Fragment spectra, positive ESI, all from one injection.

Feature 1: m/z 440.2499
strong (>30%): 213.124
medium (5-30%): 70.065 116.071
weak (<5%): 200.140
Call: C20H34N5O6+; most likely C20H33N5O6 as [M+H]+. No structure assigned. Eluted at 180 s.
Peak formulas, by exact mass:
- 70.065 C4H8N+
- 116.071 C5H10NO2+
- 200.140 C9H18N3O2+
- 213.124 C10H17N2O3+

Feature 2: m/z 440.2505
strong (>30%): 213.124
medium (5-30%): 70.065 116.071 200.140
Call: C20H34N5O6+; most likely C20H33N5O6 as [M+H]+. No structure assigned. Eluted at 204 s.
Peak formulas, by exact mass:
- 70.065 C4H8N+
- 116.071 C5H10NO2+
- 200.140 C9H18N3O2+
- 213.124 C10H17N2O3+

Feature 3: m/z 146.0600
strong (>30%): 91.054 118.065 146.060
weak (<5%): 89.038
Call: Ion formula C9H8NO+; adduct and structure open. Eluted at 325 s.
Peak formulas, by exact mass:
- 91.054 C7H7+ loss of C2HNO
- 118.065 C8H8N+ loss of CO
- 146.060 C9H8NO+ precursor

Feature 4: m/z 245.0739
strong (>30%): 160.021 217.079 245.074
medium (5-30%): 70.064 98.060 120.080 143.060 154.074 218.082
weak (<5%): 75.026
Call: Best formula C13H12N2OS as [M+H]+; not identified further. Eluted at 333 s.
Peak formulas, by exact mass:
- 70.064 C4H8N+
- 98.060 C5H8NO+
- 120.080 C8H10N+
- 143.060 C9H7N2+
- 160.021 C9H6NS+ loss of C4H7NO
- 217.079 C12H13N2S+ loss of CO
- 245.074 C13H13N2OS+ precursor

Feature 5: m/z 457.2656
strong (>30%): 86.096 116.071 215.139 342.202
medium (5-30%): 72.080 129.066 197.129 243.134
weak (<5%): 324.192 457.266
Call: C21H37N4O7+; most likely C21H36N4O7 as [M+H]+. No structure assigned. Eluted at 351 s.
Peak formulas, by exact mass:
- 72.080 C4H10N+
- 86.096 C5H12N+
- 116.071 C5H10NO2+
- 129.066 C5H9N2O2+
- 197.129 C10H17N2O2+
- 215.139 C10H19N2O3+
- 243.134 C11H19N2O4+
- 324.192 C16H26N3O4+
- 342.202 C16H28N3O5+
- 457.266 C21H37N4O7+ precursor
Structure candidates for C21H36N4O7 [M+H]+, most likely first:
- CCC(C)C(NC(=O)C(N)CCC(=O)O)C(=O)NC(C(=O)N1CCCC1C(=O)O)C(C)C (in silico), p=0.08
- CC(C)CC(NC(=O)C(N)CCC(=O)O)C(=O)NC(C(=O)N1CCCC1C(=O)O)C(C)C (in silico), p=0.06
- not listed, p=0.86

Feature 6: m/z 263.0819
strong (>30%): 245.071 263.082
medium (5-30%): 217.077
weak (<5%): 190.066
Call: C16H11N2O2+; most likely C16H10N2O2 as [M+H]+. No structure assigned. Eluted at 456 s.
Peak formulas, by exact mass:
- 190.066 C14H8N+ loss of C2H3NO2
- 217.077 C15H9N2+ loss of CH2O2
- 245.071 C16H9N2O+ loss of H2O
- 263.082 C16H11N2O2+ precursor
Structure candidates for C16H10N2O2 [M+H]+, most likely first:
- 5,12-dihydroquinolino[4,3-b]quinoline-6,7-dione, O=c1[nH]c2ccccc2c2[nH]c3ccccc3c(=O)c12, p=0.10
- 5,8-dihydroquinolino[3,4-c]quinoline-6,7-dione, O=c1[nH]c2ccccc2c2c1c(=O)[nH]c1ccccc12, p=0.08
- 6H-indolo[2,3-b]quinoline-4-carboxylic acid, O=C(O)c1cccc2cc3c(nc12)[nH]c1ccccc13, p=0.05
- not listed, p=0.77

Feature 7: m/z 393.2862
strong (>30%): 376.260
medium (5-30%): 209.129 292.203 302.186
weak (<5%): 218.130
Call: Ion formula C21H37N4O3+; adduct and structure open. Eluted at 631 s.
Peak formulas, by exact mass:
- 209.129 C11H17N2O2+
- 376.260 C21H34N3O3+ loss of NH3

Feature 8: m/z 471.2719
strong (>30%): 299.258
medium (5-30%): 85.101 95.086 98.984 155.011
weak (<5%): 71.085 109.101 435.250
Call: [M+H]+ of LPG 15:0, C21H43O9P. Eluted at 703 s.
Peak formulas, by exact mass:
- 71.085 C5H11+
- 85.101 C6H13+
- 95.086 C7H11+
- 98.984 H4O4P+
- 155.011 C3H8O5P+
- 299.258 C18H35O3+
- 435.250 C21H40O7P+ loss of 2 H2O

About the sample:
Sample origin: Vibrio
MS platform: impact II
Strain: Cn-5-10
Extract: Lyophilized
Medium: agar
Dataset: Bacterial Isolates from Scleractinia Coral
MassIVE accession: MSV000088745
